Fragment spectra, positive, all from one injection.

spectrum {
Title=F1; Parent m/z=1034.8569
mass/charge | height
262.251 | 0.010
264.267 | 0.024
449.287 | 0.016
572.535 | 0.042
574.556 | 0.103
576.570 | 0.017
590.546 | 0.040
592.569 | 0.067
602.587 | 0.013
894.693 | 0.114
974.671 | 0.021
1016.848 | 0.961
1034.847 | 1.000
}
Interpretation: Unknown. tR 9.4 min.

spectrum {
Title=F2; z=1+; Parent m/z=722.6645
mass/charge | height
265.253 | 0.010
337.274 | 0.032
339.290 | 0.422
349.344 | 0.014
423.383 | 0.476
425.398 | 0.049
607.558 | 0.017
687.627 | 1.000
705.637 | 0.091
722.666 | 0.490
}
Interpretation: Head-group and chain ions give diacylglycerol: DG 18:1_24:1, C45H84O5, [M+NH4]+. tR 9.4 min.
Fragment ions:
- 722.666 = C45H88NO5+ (precursor)
- 705.637 = C45H85O5+ loss of NH3
- 687.627 = C45H83O4+ loss of H2O + NH3
- 425.398 = C27H53O3+
- 423.383 = C27H51O3+
- 339.290 = C21H39O3+

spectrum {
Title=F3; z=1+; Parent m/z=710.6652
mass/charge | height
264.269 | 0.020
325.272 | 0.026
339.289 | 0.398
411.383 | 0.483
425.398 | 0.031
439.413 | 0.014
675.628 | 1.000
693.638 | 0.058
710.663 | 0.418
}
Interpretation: Lipid: DG 18:1_23:0 (C44H84O5, [M+NH4]+). tR 9.5 min.
Fragment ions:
- 710.663 = C44H88NO5+ (precursor)
- 693.638 = C44H85O5+ loss of NH3
- 675.628 = C44H83O4+ loss of H2O + NH3
- 411.383 = C26H51O3+
- 339.289 = C21H39O3+

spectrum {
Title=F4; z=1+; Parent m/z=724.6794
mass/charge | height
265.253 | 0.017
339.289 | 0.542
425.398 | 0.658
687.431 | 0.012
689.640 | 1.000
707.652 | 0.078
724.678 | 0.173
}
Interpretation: diacylglycerol; DG 18:1_24:0; C45H86O5; [M+NH4]+. tR 9.7 min.
Fragment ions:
- 724.678 = C45H90NO5+ (precursor)
- 707.652 = C45H87O5+ loss of NH3
- 425.398 = C27H53O3+
- 339.289 = C21H39O3+

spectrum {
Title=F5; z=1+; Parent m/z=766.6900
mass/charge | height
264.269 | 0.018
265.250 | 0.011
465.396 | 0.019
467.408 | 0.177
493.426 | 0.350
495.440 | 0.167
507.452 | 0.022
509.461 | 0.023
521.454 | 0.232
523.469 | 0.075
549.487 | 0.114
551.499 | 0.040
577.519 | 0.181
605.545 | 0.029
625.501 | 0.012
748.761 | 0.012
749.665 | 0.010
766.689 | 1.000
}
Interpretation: [M+NH4]+ of TG 44:1, C47H88O6 (rule-based lipid annotation). Only the total of carbons and double bonds is known. tR 9.9 min.
Fragment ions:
- 766.689 = C47H92NO6+ (precursor)
- 577.519 = C37H69O4+
- 549.487 = C35H65O4+
- 521.454 = C33H61O4+
- 509.461 = C32H61O4+
- 495.440 = C31H59O4+
- 493.426 = C31H57O4+
- 467.408 = C29H55O4+
- 465.396 = C29H53O4+
- 264.269 = C18H34N+

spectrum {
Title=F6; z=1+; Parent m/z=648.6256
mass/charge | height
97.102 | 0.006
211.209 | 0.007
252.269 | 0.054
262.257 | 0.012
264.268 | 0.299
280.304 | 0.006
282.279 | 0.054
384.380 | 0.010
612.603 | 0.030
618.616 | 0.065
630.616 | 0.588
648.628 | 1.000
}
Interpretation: Cer 18:1;O2/24:1, C42H81NO3, [M+H]+; ceramide by its class-specific fragments. tR 10.0 min.
Fragment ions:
- 648.628 = C42H82NO3+ (precursor)
- 630.616 = C42H80NO2+ loss of H2O
- 618.616 = C41H80NO2+ loss of CH2O
- 282.279 = C18H36NO+
- 264.268 = C18H34N+
- 252.269 = C17H34N+

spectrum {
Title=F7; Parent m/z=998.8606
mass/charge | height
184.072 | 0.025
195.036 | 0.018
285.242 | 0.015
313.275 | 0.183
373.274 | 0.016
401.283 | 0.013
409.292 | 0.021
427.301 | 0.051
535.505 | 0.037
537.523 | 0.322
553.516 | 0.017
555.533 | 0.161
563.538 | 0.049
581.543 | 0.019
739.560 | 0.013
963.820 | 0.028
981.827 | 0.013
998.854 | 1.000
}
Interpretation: Unknown. tR 10.0 min.

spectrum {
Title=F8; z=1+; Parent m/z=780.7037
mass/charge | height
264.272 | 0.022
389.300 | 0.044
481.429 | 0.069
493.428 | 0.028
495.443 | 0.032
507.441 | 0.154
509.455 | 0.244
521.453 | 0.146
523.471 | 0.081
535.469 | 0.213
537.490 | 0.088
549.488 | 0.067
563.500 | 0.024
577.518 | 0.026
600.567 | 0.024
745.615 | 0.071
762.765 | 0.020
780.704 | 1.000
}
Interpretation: Lipid: TG 45:1 (C48H90O6, [M+NH4]+). tR 10.0 min.
Fragment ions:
- 780.704 = C48H94NO6+ (precursor)
- 577.518 = C37H69O4+
- 549.488 = C35H65O4+
- 537.490 = C34H65O4+
- 535.469 = C34H63O4+
- 523.471 = C33H63O4+
- 509.455 = C32H61O4+
- 507.441 = C32H59O4+
- 495.443 = C31H59O4+
- 493.428 = C31H57O4+
- 481.429 = C30H57O4+

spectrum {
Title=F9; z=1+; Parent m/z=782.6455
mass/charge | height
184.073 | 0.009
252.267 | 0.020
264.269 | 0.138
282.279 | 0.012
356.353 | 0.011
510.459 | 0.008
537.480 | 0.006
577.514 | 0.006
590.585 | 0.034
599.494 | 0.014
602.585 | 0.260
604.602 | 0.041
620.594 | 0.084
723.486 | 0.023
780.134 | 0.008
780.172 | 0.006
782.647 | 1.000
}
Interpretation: HexCer 18:1;O2/22:1, C46H87NO8, [M+H]+; hexosylceramide by its class-specific fragments. Double-bond positions are not determined. tR 10.0 min.
Fragment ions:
- 782.647 = C46H88NO8+ (precursor)
- 620.594 = C40H78NO3+
- 604.602 = C40H78NO2+
- 602.585 = C40H76NO2+
- 599.494 = C35H67O7+
- 590.585 = C39H76NO2+
- 356.353 = C22H46NO2+
- 282.279 = C18H36NO+
- 264.269 = C18H34N+

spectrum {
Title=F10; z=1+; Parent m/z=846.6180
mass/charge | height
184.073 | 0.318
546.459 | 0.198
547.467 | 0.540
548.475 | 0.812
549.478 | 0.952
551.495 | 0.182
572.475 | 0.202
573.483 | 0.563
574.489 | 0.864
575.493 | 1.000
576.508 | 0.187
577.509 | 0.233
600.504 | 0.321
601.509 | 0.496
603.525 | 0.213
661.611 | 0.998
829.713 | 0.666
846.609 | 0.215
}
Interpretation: Fragments are those of a phosphatidylserine. Mass fits PS 40:1, C46H88NO10P, as [M+H]+. tR 10.0 min.

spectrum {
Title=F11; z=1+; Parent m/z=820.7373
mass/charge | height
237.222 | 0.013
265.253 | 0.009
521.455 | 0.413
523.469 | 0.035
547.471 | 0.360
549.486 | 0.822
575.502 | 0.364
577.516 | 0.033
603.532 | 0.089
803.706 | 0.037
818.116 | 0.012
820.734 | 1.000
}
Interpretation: [M+NH4]+ of TG 48:2, C51H94O6 (rule-based lipid annotation). Sum composition; the individual chains are not resolved. tR 10.1 min.
Fragment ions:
- 820.734 = C51H98NO6+ (precursor)
- 603.532 = C39H71O4+
- 577.516 = C37H69O4+
- 575.502 = C37H67O4+
- 549.486 = C35H65O4+
- 547.471 = C35H63O4+
- 521.455 = C33H61O4+

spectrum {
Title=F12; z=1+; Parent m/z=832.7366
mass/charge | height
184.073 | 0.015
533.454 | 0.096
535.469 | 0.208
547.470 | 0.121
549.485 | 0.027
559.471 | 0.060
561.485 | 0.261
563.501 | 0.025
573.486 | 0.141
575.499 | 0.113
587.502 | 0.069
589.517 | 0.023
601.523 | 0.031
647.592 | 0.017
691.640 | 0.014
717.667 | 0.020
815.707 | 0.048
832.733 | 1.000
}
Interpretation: Lipid: TG 49:3 (C52H94O6, [M+NH4]+). tR 10.1 min.
Fragment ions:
- 832.733 = C52H98NO6+ (precursor)
- 601.523 = C39H69O4+
- 589.517 = C38H69O4+
- 587.502 = C38H67O4+
- 573.486 = C37H65O4+
- 563.501 = C36H67O4+
- 561.485 = C36H65O4+
- 559.471 = C36H63O4+
- 549.485 = C35H65O4+
- 547.470 = C35H63O4+
- 535.469 = C34H63O4+
- 533.454 = C34H61O4+

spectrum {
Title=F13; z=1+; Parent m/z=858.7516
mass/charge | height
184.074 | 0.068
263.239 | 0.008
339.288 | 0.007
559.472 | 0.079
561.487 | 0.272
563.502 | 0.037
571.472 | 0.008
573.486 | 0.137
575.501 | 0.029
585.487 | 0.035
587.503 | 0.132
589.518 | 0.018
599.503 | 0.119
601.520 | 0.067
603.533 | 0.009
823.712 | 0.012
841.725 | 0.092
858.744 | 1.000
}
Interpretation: [M+NH4]+ of TG 51:4, C54H96O6 (rule-based lipid annotation). tR 10.2 min.
Fragment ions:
- 841.725 = C54H97O6+ loss of NH3
- 601.520 = C39H69O4+
- 599.503 = C39H67O4+
- 589.518 = C38H69O4+
- 587.503 = C38H67O4+
- 585.487 = C38H65O4+
- 575.501 = C37H67O4+
- 573.486 = C37H65O4+
- 563.502 = C36H67O4+
- 561.487 = C36H65O4+
- 559.472 = C36H63O4+

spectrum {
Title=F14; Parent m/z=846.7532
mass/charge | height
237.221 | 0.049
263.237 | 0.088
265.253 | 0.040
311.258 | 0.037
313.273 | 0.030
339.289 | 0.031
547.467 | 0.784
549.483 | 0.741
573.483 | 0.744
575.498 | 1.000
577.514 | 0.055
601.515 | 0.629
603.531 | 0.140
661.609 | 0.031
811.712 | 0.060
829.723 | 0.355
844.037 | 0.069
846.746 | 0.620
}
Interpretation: No confident match or formula. tR 10.2 min.

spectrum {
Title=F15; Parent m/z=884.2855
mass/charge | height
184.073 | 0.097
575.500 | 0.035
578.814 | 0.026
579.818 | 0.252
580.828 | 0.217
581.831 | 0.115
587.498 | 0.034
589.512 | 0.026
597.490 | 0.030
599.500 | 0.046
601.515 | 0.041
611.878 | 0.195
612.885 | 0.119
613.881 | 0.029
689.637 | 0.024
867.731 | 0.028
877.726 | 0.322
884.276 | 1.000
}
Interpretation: No annotation. tR 10.3 min.

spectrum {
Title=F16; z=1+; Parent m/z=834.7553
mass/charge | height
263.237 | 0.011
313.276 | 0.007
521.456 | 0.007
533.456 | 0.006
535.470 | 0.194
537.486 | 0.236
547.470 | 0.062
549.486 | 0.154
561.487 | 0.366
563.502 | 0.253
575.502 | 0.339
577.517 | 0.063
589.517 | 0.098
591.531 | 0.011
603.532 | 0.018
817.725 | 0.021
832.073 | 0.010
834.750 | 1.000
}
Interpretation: Lipid: TG 49:2 (C52H96O6, [M+NH4]+). tR 10.3 min.
Fragment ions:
- 834.750 = C52H100NO6+ (precursor)
- 817.725 = C52H97O6+ loss of NH3
- 603.532 = C39H71O4+
- 589.517 = C38H69O4+
- 577.517 = C37H69O4+
- 575.502 = C37H67O4+
- 563.502 = C36H67O4+
- 561.487 = C36H65O4+
- 549.486 = C35H65O4+
- 547.470 = C35H63O4+
- 537.486 = C34H65O4+
- 535.470 = C34H63O4+

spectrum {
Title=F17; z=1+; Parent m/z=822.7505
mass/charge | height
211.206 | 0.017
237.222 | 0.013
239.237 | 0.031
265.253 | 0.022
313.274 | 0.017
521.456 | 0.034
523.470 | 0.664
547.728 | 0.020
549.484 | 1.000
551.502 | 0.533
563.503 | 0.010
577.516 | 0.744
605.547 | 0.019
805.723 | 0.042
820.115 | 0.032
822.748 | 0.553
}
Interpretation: Lipid: TG 48:1 (C51H96O6, [M+NH4]+). tR 10.4 min.
Fragment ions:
- 822.748 = C51H100NO6+ (precursor)
- 551.502 = C35H67O4+
- 523.470 = C33H63O4+

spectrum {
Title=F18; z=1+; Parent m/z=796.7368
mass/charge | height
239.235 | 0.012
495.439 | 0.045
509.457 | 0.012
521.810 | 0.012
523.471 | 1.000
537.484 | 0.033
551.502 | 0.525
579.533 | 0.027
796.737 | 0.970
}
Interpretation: Level 3: TG 46:0 | C49H94O6 | [M+NH4]+. tR 10.4 min.
Fragment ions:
- 796.737 = C49H98NO6+ (precursor)
- 551.502 = C35H67O4+
- 523.471 = C33H63O4+
- 495.439 = C31H59O4+

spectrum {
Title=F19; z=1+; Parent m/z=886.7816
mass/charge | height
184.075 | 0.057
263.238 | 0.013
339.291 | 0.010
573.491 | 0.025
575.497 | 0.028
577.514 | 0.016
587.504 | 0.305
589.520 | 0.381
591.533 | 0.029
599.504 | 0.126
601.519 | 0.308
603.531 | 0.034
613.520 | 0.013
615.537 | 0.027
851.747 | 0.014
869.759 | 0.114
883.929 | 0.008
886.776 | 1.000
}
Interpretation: triacylglycerol; TG 53:4; C56H100O6; [M+NH4]+. tR 10.4 min.
Fragment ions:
- 869.759 = C56H101O6+ loss of NH3
- 615.537 = C40H71O4+
- 601.519 = C39H69O4+
- 599.504 = C39H67O4+
- 591.533 = C38H71O4+
- 589.520 = C38H69O4+
- 587.504 = C38H67O4+
- 573.491 = C37H65O4+

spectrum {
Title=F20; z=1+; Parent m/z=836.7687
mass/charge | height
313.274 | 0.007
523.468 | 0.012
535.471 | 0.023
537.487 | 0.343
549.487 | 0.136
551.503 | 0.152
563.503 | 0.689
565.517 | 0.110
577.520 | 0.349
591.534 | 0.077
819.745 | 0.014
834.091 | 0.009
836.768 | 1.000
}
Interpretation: [M+NH4]+ of TG 49:1, C52H98O6 (rule-based lipid annotation). tR 10.5 min.
Fragment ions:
- 836.768 = C52H102NO6+ (precursor)
- 591.534 = C38H71O4+
- 577.520 = C37H69O4+
- 565.517 = C36H69O4+
- 563.503 = C36H67O4+
- 551.503 = C35H67O4+
- 549.487 = C35H65O4+
- 537.487 = C34H65O4+

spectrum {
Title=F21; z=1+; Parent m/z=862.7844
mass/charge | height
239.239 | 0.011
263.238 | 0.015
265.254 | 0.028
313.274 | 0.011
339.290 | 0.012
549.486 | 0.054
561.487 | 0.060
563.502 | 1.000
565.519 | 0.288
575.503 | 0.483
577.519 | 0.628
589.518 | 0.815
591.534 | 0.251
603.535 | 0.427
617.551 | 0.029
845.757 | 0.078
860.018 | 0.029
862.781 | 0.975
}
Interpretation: [M+NH4]+ of TG 51:2, C54H100O6 (rule-based lipid annotation). tR 10.5 min.
Fragment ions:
- 862.781 = C54H104NO6+ (precursor)
- 845.757 = C54H101O6+ loss of NH3
- 603.535 = C39H71O4+
- 591.534 = C38H71O4+
- 589.518 = C38H69O4+
- 577.519 = C37H69O4+
- 575.503 = C37H67O4+
- 565.519 = C36H69O4+
- 563.502 = C36H67O4+
- 561.487 = C36H65O4+
- 549.486 = C35H65O4+

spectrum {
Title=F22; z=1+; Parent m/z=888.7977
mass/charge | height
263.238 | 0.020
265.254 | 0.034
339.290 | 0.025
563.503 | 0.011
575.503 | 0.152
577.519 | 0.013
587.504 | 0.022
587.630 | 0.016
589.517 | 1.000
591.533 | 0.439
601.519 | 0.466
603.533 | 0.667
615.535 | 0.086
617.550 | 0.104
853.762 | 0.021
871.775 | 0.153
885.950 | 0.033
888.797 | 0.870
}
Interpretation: Level 3: TG 53:3 | C56H102O6 | [M+NH4]+. tR 10.5 min.
Fragment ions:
- 888.797 = C56H106NO6+ (precursor)
- 871.775 = C56H103O6+ loss of NH3
- 617.550 = C40H73O4+
- 615.535 = C40H71O4+
- 603.533 = C39H71O4+
- 601.519 = C39H69O4+
- 591.533 = C38H71O4+
- 589.517 = C38H69O4+
- 575.503 = C37H67O4+

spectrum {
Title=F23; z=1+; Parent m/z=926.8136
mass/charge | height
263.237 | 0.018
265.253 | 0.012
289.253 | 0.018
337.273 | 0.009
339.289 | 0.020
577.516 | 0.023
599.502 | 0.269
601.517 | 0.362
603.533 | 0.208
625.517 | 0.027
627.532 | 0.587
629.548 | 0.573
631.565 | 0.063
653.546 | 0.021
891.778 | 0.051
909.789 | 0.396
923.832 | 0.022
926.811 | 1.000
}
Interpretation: Level 3: TG 56:5 | C59H104O6 | [M+NH4]+. tR 10.5 min.
Fragment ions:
- 926.811 = C59H108NO6+ (precursor)
- 909.789 = C59H105O6+ loss of NH3
- 891.778 = C59H103O5+ loss of H2O + NH3
- 631.565 = C41H75O4+
- 629.548 = C41H73O4+
- 627.532 = C41H71O4+
- 625.517 = C41H69O4+
- 603.533 = C39H71O4+
- 601.517 = C39H69O4+
- 599.502 = C39H67O4+

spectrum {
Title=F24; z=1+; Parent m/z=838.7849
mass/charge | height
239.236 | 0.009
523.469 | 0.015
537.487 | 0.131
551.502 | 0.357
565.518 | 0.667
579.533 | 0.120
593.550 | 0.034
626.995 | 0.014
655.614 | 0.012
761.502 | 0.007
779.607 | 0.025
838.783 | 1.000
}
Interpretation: Level 3: TG 49:0 | C52H100O6 | [M+NH4]+. tR 10.7 min.
Fragment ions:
- 838.783 = C52H104NO6+ (precursor)
- 593.550 = C38H73O4+
- 579.533 = C37H71O4+
- 565.518 = C36H69O4+
- 551.502 = C35H67O4+
- 537.487 = C34H65O4+

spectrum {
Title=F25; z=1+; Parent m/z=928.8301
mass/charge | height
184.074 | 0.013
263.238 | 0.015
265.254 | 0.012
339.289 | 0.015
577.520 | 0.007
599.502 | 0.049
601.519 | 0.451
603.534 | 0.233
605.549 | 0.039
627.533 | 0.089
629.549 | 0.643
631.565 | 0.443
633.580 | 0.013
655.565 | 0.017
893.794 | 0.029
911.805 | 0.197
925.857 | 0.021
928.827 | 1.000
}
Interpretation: Lipid: TG 56:4 (C59H106O6, [M+NH4]+). tR 10.8 min.
Fragment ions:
- 928.827 = C59H110NO6+ (precursor)
- 911.805 = C59H107O6+ loss of NH3
- 893.794 = C59H105O5+ loss of H2O + NH3
- 631.565 = C41H75O4+
- 629.549 = C41H73O4+
- 627.533 = C41H71O4+
- 605.549 = C39H73O4+
- 603.534 = C39H71O4+
- 601.519 = C39H69O4+
- 599.502 = C39H67O4+

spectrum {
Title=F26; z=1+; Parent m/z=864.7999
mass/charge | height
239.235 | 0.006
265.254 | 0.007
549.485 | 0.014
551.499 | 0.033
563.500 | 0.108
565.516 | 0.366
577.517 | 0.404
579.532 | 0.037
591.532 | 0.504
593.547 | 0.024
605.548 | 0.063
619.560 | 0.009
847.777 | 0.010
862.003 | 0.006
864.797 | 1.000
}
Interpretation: [M+NH4]+ of TG 51:1, C54H102O6 (rule-based lipid annotation). tR 10.8 min.
Fragment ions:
- 864.797 = C54H106NO6+ (precursor)
- 605.548 = C39H73O4+
- 593.547 = C38H73O4+
- 591.532 = C38H71O4+
- 579.532 = C37H71O4+
- 577.517 = C37H69O4+
- 565.516 = C36H69O4+

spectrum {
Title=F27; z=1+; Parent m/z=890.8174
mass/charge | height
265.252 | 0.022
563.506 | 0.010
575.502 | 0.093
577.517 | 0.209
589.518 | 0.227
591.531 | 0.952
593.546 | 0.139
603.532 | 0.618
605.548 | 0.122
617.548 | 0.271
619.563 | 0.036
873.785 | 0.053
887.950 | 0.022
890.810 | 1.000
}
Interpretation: triacylglycerol; TG 53:2; C56H104O6; [M+NH4]+. tR 10.8 min.
Fragment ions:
- 890.810 = C56H108NO6+ (precursor)
- 617.548 = C40H73O4+
- 605.548 = C39H73O4+
- 603.532 = C39H71O4+
- 589.518 = C38H69O4+
- 577.517 = C37H69O4+
- 575.502 = C37H67O4+

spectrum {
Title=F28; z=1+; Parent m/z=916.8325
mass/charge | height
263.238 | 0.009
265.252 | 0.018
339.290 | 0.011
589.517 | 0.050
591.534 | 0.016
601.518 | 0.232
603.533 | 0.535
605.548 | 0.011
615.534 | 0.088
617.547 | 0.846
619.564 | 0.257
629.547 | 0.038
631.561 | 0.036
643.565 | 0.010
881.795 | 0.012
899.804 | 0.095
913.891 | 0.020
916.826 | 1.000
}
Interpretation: triacylglycerol; TG 55:3; C58H106O6; [M+NH4]+. tR 10.8 min.
Fragment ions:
- 916.826 = C58H110NO6+ (precursor)
- 899.804 = C58H107O6+ loss of NH3
- 629.547 = C41H73O4+
- 619.564 = C40H75O4+
- 617.547 = C40H73O4+
- 615.534 = C40H71O4+
- 603.533 = C39H71O4+
- 601.518 = C39H69O4+
- 589.517 = C38H69O4+

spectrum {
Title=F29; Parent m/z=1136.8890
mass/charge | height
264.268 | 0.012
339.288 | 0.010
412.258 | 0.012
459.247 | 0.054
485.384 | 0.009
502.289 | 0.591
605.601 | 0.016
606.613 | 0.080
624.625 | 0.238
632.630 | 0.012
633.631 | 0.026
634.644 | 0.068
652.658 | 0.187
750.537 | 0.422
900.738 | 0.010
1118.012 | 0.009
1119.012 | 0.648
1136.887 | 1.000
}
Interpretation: Unassigned. tR 10.8 min.

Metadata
Organism: Mus musculus
This injection: genotype: wild type; method: QTOF positive mode; treatment: high-fat diet (54% kcal lard); material: sciatic nerve; time: 36 weeks of age; strain: BKS (C57BLKS/J)
Dataset: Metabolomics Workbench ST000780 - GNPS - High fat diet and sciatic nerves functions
